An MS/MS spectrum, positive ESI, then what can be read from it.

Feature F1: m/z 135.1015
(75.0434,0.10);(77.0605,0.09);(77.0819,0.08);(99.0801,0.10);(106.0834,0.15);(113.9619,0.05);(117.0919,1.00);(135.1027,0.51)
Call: C6H15O3+; most likely C6H14O3 as [M+H]+. No structure assigned. (p = 0.98). RT 0.8 min.
Peak formulas, by exact mass: 75.0434: C3H7O2+ (loss of C3H8O); 77.0605: C3H9O2+ (loss of C3H6O); 99.0801: C6H11O+ (loss of 2 H2O); 117.0919: C6H13O2+ (loss of H2O); 135.1027: precursor
Candidates for C6H14O3 [M+H]+, with the chance of each: Trimethylolpropane, CCC(CO)(CO)CO (16%); 1,1'-oxydi-2-propanol, CC(O)COCC(C)O (5%); other (79%)

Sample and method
Source: Homo sapiens
Mass spectrometer: maXis
Run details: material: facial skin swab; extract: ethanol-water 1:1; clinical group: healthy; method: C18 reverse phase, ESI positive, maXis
Project: Shiseido skin samples
MassIVE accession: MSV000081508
